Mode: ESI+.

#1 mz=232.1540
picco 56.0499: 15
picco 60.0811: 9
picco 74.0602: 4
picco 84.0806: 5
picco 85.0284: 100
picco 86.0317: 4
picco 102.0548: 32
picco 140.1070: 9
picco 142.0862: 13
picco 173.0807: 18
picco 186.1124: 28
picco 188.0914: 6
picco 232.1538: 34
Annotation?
[M+H]+ of CAR 4:0, C11H21NO4 (rule-based lipid annotation). tR 0.5 min.
Annotated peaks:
- 232.1538: C11H22NO4+ precursor
- 188.0914: C8H14NO4+ (C3H8 lost)
- 186.1124: C9H16NO3+ (C2H6O lost)
- 173.0807: C8H13O4+ (C3H9N lost)
- 142.0862: C7H12NO2+ (C4H10O2 lost)
- 140.1070: C8H14NO+ (C3H8O3 lost)
- 102.0548: C4H8NO2+
- 85.0284: C4H5O2+
- 84.0806: C5H10N+
- 74.0602: C3H8NO+
- 60.0811: C3H10N+
- 56.0499: C3H6N+

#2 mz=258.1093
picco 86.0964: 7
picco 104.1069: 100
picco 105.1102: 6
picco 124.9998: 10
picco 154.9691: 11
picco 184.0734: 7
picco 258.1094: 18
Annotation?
Glycero-3-phosphocholine, C8H21NO6P, [M]+, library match (level 2). SMILES C[N+](C)(C)CCOP(=O)(O)OCC(O)CO Isomers are not excluded. Class: Lipids and lipid-like molecules / Glycerophospholipids. tR 0.3 min.
Annotated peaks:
- 258.1094: C8H21NO6P+ precursor
- 184.0734: C5H15NO4P+ (C3H6O2 lost)
- 124.9998: C2H6O4P+
- 104.1069: C5H14NO+
- 86.0964: C5H12N+

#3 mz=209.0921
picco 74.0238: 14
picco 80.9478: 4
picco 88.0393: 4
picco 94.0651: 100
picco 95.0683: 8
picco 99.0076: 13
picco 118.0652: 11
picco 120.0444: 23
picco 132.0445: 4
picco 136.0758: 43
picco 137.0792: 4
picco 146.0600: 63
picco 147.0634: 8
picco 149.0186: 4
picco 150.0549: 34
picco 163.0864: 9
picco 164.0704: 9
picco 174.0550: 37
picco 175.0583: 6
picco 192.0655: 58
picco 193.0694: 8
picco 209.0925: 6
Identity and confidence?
Kynurenine, C10H12N2O3, [M+H]+, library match (level 2). SMILES Nc1ccccc1C(=O)CC(N)C(=O)O. Compound class: Organic oxygen compounds / Organooxygen compounds. tR 0.4 min.
Annotated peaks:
- 209.0925: C10H13N2O3+ precursor
- 192.0655: C10H10NO3+ (NH3 lost)
- 174.0550: C10H8NO2+ (H2O + NH3 lost)
- 164.0704: C9H10NO2+ (CH3NO lost)
- 163.0864: C9H11N2O+ (CH2O2 lost)
- 150.0549: C8H8NO2+ (C2H5NO lost)
- 146.0600: C9H8NO+ (CH5NO2 lost)
- 136.0758: C8H10NO+ (*CC(=O)c1ccccc1N)
- 132.0445: C8H6NO+ (C2H7NO2 lost)
- 120.0444: C7H6NO+ (*C(=O)c1ccccc1N)
- 118.0652: C8H8N+ (C2H5NO3 lost)
- 99.0076: C4H3O3+
- 94.0651: C6H8N+ (*c1ccccc1N)
- 88.0393: C3H6NO2+
- 74.0238: C2H4NO2+

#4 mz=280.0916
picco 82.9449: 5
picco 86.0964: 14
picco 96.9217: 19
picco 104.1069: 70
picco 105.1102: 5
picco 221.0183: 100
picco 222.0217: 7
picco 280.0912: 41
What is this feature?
C8H20NO6P, seen as [M+Na]+; assigned to Glycero-3-phosphocholine, C[N+](C)(C)CCOP(=O)([O-])OCC(O)CO. Class: Glycerophospholipids. Estimated probability 0.96. tR 0.2 min.
Ranked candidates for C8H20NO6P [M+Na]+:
- Glycero-3-phosphocholine, C[N+](C)(C)CCOP(=O)([O-])OCC(O)CO (0.96)
- none of these (0.04)
Annotated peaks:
- 280.0912: C8H20NNaO6P+ precursor
- 221.0183: C5H11NaO6P+ (*CCOP(=O)([O-])OCC(O)CO)
- 104.1069: C5H14NO+ choline
- 86.0964: C5H12N+

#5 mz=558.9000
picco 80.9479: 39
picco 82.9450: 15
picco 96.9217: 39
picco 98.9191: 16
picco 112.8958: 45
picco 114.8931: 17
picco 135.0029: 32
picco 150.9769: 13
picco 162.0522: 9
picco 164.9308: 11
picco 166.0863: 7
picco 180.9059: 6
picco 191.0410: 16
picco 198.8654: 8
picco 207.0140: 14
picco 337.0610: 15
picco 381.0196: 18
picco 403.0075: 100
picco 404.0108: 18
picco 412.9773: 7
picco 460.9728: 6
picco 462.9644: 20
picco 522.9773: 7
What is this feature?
Unassigned. tR 0.3 min.

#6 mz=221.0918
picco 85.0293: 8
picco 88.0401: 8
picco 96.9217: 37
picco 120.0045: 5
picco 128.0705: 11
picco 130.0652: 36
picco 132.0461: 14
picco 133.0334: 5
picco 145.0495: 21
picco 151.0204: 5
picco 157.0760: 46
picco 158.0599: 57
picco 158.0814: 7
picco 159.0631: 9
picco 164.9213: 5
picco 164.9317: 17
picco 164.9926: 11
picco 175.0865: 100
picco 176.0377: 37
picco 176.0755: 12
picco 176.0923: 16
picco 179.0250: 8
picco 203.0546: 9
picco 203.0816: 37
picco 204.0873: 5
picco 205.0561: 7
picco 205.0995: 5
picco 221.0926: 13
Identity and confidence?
C11H13N2O3+; most likely C11H12N2O3 as [M+H]+. No structure assigned. Estimated probability 0.95. tR 0.4 min.
Ranked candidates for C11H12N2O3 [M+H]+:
- Oxindolylalanine, NC(CC1C(=O)Nc2ccccc21)C(=O)O (0.43)
- O=CC1CC2(O)c3ccccc3NC2(O)N1 (0.07)
- 2-amino-3-(3-hydroxyindol-3-yl)propanoic acid, NC(CC1(O)C=Nc2ccccc21)C(=O)O (0.03)
- O=C(O)C1CC2(O)c3ccccc3NC2N1 (0.03)
- none of these (0.44)
Annotated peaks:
- 221.0926: C11H13N2O3+ precursor
- 203.0816: C11H11N2O2+ (H2O lost)
- 175.0865: C10H11N2O+ (CH2O2 lost)
- 158.0599: C10H8NO+ (CH5NO2 lost)
- 157.0760: C10H9N2+ (CH2O2 + H2O lost)
- 130.0652: C9H8N+ (C2H5NO3 lost)
- 128.0705: C6H10NO2+ (C5H3NO lost)
- 88.0401: C3H6NO2+
- 85.0293: C4H5O2+

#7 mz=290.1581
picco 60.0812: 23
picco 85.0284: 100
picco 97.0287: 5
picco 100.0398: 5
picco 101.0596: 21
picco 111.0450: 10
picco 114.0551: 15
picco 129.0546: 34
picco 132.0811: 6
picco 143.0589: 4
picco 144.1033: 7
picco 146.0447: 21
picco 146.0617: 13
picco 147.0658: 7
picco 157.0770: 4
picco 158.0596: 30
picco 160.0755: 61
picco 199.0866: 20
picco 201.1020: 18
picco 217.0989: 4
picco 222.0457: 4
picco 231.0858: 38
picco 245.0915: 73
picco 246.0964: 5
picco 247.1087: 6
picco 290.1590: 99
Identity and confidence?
CAR 6:1;O2, C13H23NO6, [M+H]+; acylcarnitine by its class-specific fragments. tR 0.5 min.
Annotated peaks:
- 290.1590: C13H24NO6+ precursor
- 231.0858: C10H15O6+ (C3H9N lost)
- 160.0755: C10H10NO+
- 158.0596: C10H8NO+
- 147.0658: C6H11O4+
- 146.0447: C5H8NO4+
- 132.0811: C9H10N+
- 129.0546: C6H9O3+
- 114.0551: C5H8NO2+
- 111.0450: C6H7O2+
- 101.0596: C5H9O2+
- 100.0398: C4H6NO2+
- 97.0287: C5H5O2+
- 85.0284: C4H5O2+
- 60.0812: C3H10N+

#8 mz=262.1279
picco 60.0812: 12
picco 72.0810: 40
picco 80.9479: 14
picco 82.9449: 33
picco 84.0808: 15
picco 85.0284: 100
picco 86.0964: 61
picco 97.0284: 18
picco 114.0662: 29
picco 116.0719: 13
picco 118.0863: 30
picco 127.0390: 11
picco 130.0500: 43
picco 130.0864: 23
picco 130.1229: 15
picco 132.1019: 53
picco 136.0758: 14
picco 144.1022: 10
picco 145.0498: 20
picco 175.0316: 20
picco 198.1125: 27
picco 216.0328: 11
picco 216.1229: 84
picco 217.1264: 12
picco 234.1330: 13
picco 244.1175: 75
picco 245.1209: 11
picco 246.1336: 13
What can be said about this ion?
CAR 4:1;O2, C11H19NO6, [M+H]+; acylcarnitine by its class-specific fragments. The places of the oxygens and of any double bond are not determined. tR 0.4 min.
Annotated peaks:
- 244.1175: C11H18NO5+ (H2O lost)
- 234.1330: C10H20NO5+ (CO lost)
- 216.1229: C10H18NO4+ (CH2O2 lost)
- 198.1125: C10H16NO3+ (CH2O2 + H2O lost)
- 145.0498: C6H9O4+
- 144.1022: C7H14NO2+
- 136.0758: C8H10NO+
- 132.1019: C6H14NO2+
- 130.1229: C7H16NO+
- 130.0864: C6H12NO2+
- 130.0500: C5H8NO3+
- 127.0390: C6H7O3+
- 118.0863: C5H12NO2+
- 97.0284: C5H5O2+
- 86.0964: C5H12N+
- 85.0284: C4H5O2+
- 84.0808: C5H10N+
- 72.0810: C4H10N+
- 60.0812: C3H10N+

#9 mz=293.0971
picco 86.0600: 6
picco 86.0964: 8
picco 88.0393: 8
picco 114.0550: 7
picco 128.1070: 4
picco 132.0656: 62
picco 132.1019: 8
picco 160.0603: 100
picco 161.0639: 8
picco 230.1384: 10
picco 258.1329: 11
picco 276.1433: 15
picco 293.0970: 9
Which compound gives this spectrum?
Putatively EDTA (C10H16N2O8, [M+H]+): O=C(O)CN(CCN(CC(=O)O)CC(=O)O)CC(=O)O. Compound class: Organic acids and derivatives > Carboxylic acids and derivatives. tR 0.4 min.
Annotated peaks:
- 293.0970: C10H17N2O8+ precursor
- 160.0603: C6H10NO4+ (*CCN(CC(=O)O)CC(=O)O)
- 132.1019: C6H14NO2+
- 132.0656: C5H10NO3+
- 114.0550: C5H8NO2+
- 88.0393: C3H6NO2+
- 86.0600: C4H8NO+

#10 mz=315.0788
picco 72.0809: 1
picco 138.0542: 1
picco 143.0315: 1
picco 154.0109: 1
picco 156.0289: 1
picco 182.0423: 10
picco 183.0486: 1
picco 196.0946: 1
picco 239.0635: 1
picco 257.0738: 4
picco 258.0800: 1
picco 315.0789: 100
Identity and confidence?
EDTA, C10H16N2O8, [M+Na]+, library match (level 2). SMILES N(CCN(CC(=O)O)CC(=O)O)(CC(=O)O)CC(=O)O Isomers are not excluded. (Organic acids and derivatives / Carboxylic acids and derivatives). tR 0.3 min.
Annotated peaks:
- 315.0789: C10H16N2NaO8+ precursor
- 257.0738: C8H14N2NaO6+ (C2H2O2 lost)
- 239.0635: C8H12N2NaO5+ (C2H4O3 lost)
- 182.0423: C6H9NNaO4+
- 156.0289: C6H6NO4+
- 154.0109: C4H5NNaO4+
- 138.0542: C7H8NO2+
- 72.0809: C4H10N+

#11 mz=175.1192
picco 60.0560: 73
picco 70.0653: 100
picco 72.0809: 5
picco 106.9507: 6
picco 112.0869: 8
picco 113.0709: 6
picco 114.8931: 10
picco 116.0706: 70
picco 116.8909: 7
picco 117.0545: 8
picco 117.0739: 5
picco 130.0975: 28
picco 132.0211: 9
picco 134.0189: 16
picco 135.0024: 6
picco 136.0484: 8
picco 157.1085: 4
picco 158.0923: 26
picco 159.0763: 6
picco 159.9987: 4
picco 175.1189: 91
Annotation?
Tentative: Arginine (C6H14N4O2, [M+H]+), N=C(N)NCCCC(N)C(=O)O, or a close isomer. Belongs to Carboxylic acids and derivatives. tR 0.3 min.
Annotated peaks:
- 175.1189: C6H15N4O2+ precursor
- 158.0923: C6H12N3O2+ (NH3 lost)
- 157.1085: C6H13N4O+ (H2O lost)
- 130.0975: C5H12N3O+ (CH3NO lost)
- 116.0706: C5H10NO2+ (CH5N3 lost)
- 113.0709: C5H9N2O+ (CH6N2O lost)
- 112.0869: C5H10N3+ (CH5NO2 lost)
- 72.0809: C4H10N+
- 70.0653: C4H8N+

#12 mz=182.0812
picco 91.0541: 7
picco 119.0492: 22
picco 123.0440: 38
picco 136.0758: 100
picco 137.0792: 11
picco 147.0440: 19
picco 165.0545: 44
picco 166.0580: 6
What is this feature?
Neutral formula C9H11NO3 ([M+H]+); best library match Tyrosine, SMILES NC(Cc1ccc(O)cc1)C(=O)O. (Organic acids and derivatives > Carboxylic acids and derivatives). tR 0.3 min.
Annotated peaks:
- 165.0545: C9H9O3+ (NH3 lost)
- 147.0440: C9H7O2+ (H2O + NH3 lost)
- 136.0758: C8H10NO+ (CH2O2 lost)
- 123.0440: C7H7O2+ (C2H5NO lost)
- 119.0492: C8H7O+ (CH5NO2 lost)
- 91.0541: C7H7+ (C2H5NO3 lost)

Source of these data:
Organism: Homo sapiens
MS platform: Q Exactive
Preparation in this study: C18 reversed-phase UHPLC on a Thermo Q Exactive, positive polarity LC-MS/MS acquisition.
Method: C18 RP-UHPLC, positive mode, Q Exactive
Material: blood plasma
Study: ONR HumanStudy
Accession: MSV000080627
